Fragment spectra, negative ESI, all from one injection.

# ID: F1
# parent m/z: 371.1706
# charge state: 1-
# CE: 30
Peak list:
59.0139 <1000> (C2H3O2-) / 311.8772 <250> / 112.9273 <239> / 87.0090 <232> (C3H3O3-)
//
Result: Ion formula C18H27O8-; adduct and structure open. Estimated probability 0.97. Retention 7.5 min.

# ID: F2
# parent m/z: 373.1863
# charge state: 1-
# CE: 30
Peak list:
59.0138 <1000> (C2H3O2-) / 87.0089 <326> (C3H3O3-) / 57.0344 <239> (C3H5O-) / 56.9009 <177>
97.0662 <158> (C6H9O-) / 116.9265 <153> / 245.8187 <152> / 173.7969 <148>
89.8762 <142>
//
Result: Ion formula C18H29O8-; adduct and structure open. Estimated probability 0.98. Retention 7.6 min.

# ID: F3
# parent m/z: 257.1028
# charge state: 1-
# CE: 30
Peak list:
257.1030 <1000> (precursor) / 153.0921 <769> (C9H13O2- (C3H4O4 lost)) / 87.0089 <747> (C3H3O3- (C9H14O3 lost)) / 57.0345 <620> (C3H5O-)
213.1145 <420> / 97.0659 <409> (C6H9O- (C6H8O5 lost)) / 99.0449 <367> (C5H7O2- (C7H10O4 lost)) / 59.0140 <362> (C2H3O2- (C10H14O4 lost))
74.0816 <291> / 118.0675 <269> / 51.0012 <251>
//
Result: Ion formula C12H17O6-; adduct and structure open. Estimated probability 0.99. Retention 7.6 min.

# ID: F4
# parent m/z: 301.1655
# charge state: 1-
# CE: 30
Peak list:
59.0138 <1000> (C2H3O2-) / 87.0090 <298> (C3H3O3-) / 301.1662 <260> (precursor) / 53.0062 <212>
87.0452 <200> (C4H7O2-) / 126.0109 <180> / 117.0771 <170>
//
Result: Ion formula C15H25O6-; adduct and structure open. Estimated probability 0.99. Retention 7.6 min.

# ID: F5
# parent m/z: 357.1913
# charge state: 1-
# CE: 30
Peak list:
59.0138 <1000> (C2H3O2-) / 87.0087 <831> (C3H3O3-) / 143.0713 <554> (C7H11O3-) / 57.0347 <431> (C3H5O-)
163.7984 <262> / 189.8418 <259>
//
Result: Ion formula C18H29O7-; adduct and structure open. Estimated probability 0.99. Retention 7.6 min.

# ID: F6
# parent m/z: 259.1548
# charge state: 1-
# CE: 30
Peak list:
87.0086 <1000> (C3H3O3- (C10H20O2 lost)) / 59.0137 <657> (C2H3O2-) / 259.1562 <368> (precursor) / 57.0348 <156> (C3H5O-)
143.0716 <146> (C7H11O3- (C6H12O2 lost)) / 111.0814 <132> (C7H11O- (C6H12O4 lost)) / 99.0454 <123> (C5H7O2- (C8H16O3 lost)) / 113.0611 <117> (C6H9O2- (C7H14O3 lost))
//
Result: Ion formula C13H23O5-; adduct and structure open. Estimated probability 1.00. Retention 7.6 min.

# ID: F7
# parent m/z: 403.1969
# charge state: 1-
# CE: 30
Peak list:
59.0138 <1000> (C2H3O2-) / 97.0660 <286> (C6H9O-) / 113.0606 <251> (C6H9O2-) / 57.0346 <197> (C3H5O-)
354.2107 <153> / 51.0107 <148>
//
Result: Ion formula C19H31O9-; adduct and structure open. Estimated probability 0.99. Retention 7.6 min.

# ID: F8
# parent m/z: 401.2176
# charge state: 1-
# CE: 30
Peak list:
59.0137 <1000> (C2H3O2-) / 240.0105 <131> / 97.0667 <130> (C6H9O-) / 332.8312 <127>
88.8709 <122>
//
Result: Ion formula C20H33O8-; adduct and structure open. Estimated probability 0.99. Retention 7.6 min.

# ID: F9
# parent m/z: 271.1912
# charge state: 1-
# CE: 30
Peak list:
271.1917 <1000> (precursor) / 87.0085 <521> (C3H3O3- (C12H24O lost)) / 213.1507 <423> / 227.1289 <406> (C12H19O4- (C3H8 lost))
57.0347 <362> (C3H5O-) / 59.0138 <361> (C2H3O2-) / 225.1856 <342> (C14H25O2- (CH2O2 lost))
//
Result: Ion formula C15H27O4-; adduct and structure open. Estimated probability 0.99. Retention 7.6 min.

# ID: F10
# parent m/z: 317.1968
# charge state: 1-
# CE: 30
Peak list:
59.0139 <1000> (C2H3O2-) / 99.0447 <843> (C5H7O2-) / 87.0086 <419> (C3H3O3-) / 113.0606 <357> (C6H9O2-)
317.2006 <305> (precursor) / 57.0345 <284> (C3H5O-) / 234.9345 <211> / 97.0654 <188> (C6H9O-)
//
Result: Ion formula C16H29O6-; adduct and structure open. Estimated probability 0.98. Retention 7.6 min.

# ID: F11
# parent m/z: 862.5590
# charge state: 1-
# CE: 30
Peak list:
303.2328 <1000> (C20H31O2-) / 277.2172 <918> (C18H29O2-) / 788.5242 <218> (C45H75NO8P- (C3H6O2 lost)) / 304.2368 <65>
278.2200 <55> / 168.0432 <54> (C4H11NO4P-) / 502.2930 <54> (C25H45NO7P-) / 528.3107 <40> (C27H47NO7P-)
224.0697 <40> / 301.2182 <32> / 277.2565 <25>
//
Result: Fragments are those of a phosphatidylcholine. Mass fits PC 18:3_20:4, C46H78NO8P, as [M+CH3COO]-. Retention 7.6 min.

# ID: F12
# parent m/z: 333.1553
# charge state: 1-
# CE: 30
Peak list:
59.0139 <1000> (C2H3O2-) / 87.0089 <346> (C3H3O3-) / 113.0613 <289> (C6H9O2-) / 68.0482 <188>
224.0991 <187>
//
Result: Ion formula C15H25O8-; adduct and structure open. Estimated probability 0.91. Retention 7.6 min.

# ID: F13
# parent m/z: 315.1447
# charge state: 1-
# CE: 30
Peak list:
59.0138 <1000> (C2H3O2-) / 315.1454 <295> (precursor) / 87.0090 <279> (C3H3O3-) / 255.1973 <164>
143.0712 <153> (C7H11O3- (C8H12O4 lost)) / 99.0028 <108>
//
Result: Best ion formula, uncertain: C15H23O7-. Estimated probability 0.57. Retention 7.6 min.

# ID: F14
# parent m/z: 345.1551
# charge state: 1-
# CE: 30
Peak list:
59.0139 <1000> (C2H3O2-) / 345.1544 <330> (precursor) / 97.0659 <261> (C6H9O-) / 57.0345 <227> (C3H5O-)
113.0616 <183> (C6H9O2-) / 87.0087 <169> (C3H3O3-) / 135.8606 <141> / 64.9527 <131>
58.9901 <128>
//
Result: Ion formula C16H25O8-; adduct and structure open. Estimated probability 0.97. Retention 7.6 min.

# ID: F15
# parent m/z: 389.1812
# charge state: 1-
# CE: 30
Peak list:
59.0138 <1000> (C2H3O2-) / 87.0088 <91> (C3H3O3-) / 281.8462 <64> / 67.0825 <58>
//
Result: Ion formula C18H29O9-; adduct and structure open. Estimated probability 0.96. Retention 7.6 min.

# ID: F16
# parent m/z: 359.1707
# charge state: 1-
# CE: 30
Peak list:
59.0139 <1000> (C2H3O2-) / 87.0094 <226> (C3H3O3-) / 113.0614 <186> (C6H9O2-) / 217.0293 <121>
156.0546 <115> / 343.8487 <110>
//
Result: Ion formula C17H27O8-; adduct and structure open. Estimated probability 0.98. Retention 7.6 min.

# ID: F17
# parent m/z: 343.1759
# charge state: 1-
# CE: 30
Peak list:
59.0137 <1000> (C2H3O2-) / 155.0720 <256> (C8H11O3- (C9H16O4 lost)) / 178.8953 <211> / 250.1818 <189>
//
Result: Ion formula C17H27O7-; adduct and structure open. Estimated probability 0.96. Retention 7.6 min.

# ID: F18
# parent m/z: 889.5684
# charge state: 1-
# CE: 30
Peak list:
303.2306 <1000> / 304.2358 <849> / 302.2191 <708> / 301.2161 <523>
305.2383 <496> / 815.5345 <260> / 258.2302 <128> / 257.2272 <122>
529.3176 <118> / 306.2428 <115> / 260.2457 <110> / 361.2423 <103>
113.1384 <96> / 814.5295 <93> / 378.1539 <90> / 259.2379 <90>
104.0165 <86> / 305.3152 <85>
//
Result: Unassigned. Retention 7.6 min.

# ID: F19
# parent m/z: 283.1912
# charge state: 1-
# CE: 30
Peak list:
283.1940 <1000> (precursor) / 83.0495 <453> (C5H7O-) / 99.0449 <452> (C5H7O2- (C11H20O2 lost)) / 265.1793 <311>
57.0345 <275> (C3H5O-) / 65.0486 <229> / 239.1988 <229>
//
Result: Ion formula C16H27O4-; adduct and structure open. Estimated probability 0.99. Retention 7.6 min.

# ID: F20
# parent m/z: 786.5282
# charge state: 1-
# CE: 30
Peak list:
277.2168 <1000> (C18H29O2-) / 265.2171 <802> (C17H29O2-) / 712.4914 <653> (C39H71NO8P- (C3H6O2 lost)) / 251.2024 <593> (C16H27O2-)
253.2184 <552> / 227.2013 <399> (C14H27O2-) / 239.2033 <333> / 279.2335 <291> (C18H31O2-)
168.0434 <191> (C4H11NO4P-) / 737.8248 <128> / 477.2061 <120> / 562.5567 <118> (C37H72NO2-)
380.8683 <115> / 88.0350 <112>
//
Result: [M+CH3COO]- of PC 32:3, C40H74NO8P (rule-based lipid annotation). Retention 7.6 min.

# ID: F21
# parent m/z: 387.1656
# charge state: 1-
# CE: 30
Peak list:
59.0139 <1000> (C2H3O2-) / 87.0091 <267> (C3H3O3-) / 327.1440 <202> (C16H23O7- (C2H4O2 lost)) / 230.0832 <196>
//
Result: Ion formula C18H27O9-; adduct and structure open. Estimated probability 0.91. Retention 7.6 min.

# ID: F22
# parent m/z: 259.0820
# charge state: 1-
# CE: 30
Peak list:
87.0085 <1000> (C3H3O3- (C8H12O4 lost)) / 59.0137 <796> (C2H3O2-) / 57.0344 <174> (C3H5O-) / 99.0451 <155> (C5H7O2- (C6H8O5 lost))
131.9950 <131> / 143.0714 <122> (C7H11O3- (C4H4O4 lost)) / 68.0445 <116>
//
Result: Ion formula C11H15O7-; adduct and structure open. Estimated probability 0.99. Retention 7.6 min.

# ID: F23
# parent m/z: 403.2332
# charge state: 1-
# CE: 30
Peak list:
59.0139 <1000> (C2H3O2-) / 97.0658 <374> (C6H9O-) / 113.0607 <265> (C6H9O2-) / 286.1884 <187>
331.8456 <186> / 57.0347 <181> (C3H5O-) / 217.7447 <179> / 174.1714 <169>
//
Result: Ion formula C20H35O8-; adduct and structure open. Estimated probability 0.98. Retention 7.6 min.

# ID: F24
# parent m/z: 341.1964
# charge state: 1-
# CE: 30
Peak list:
59.0138 <1000> (C2H3O2-) / 57.0346 <506> (C3H5O-) / 95.9249 <362>
//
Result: Ion formula C18H29O6-; adduct and structure open. Estimated probability 0.93. Retention 7.6 min.

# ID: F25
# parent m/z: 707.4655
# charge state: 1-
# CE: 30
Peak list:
279.2324 <1000> (C18H31O2-) / 277.2183 <716> (C18H29O2-) / 303.2339 <289> (C20H31O2-) / 275.2021 <242> (C18H27O2-)
304.8171 <190> / 564.1691 <179> / 281.2477 <176> (C18H33O2-) / 319.7371 <163>
//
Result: Lipid PA 37:5 (C40H69O8P, [M-H]-); chains and positions are not fixed. Estimated probability 0.94. Retention 7.6 min.

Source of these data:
Species: Caenorhabditis elegans
Acquired on: Thermo Orbitrap ID-X Tribrid
Method: negative mode lipidomics, C18
Genotype: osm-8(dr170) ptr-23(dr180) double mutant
Time: day 1 adult
Medium: NGM plates with OP50, 51 mM NaCl
Material: whole worms (day 1 adults)
Run details: sample source: C.Elegans tissue
Title: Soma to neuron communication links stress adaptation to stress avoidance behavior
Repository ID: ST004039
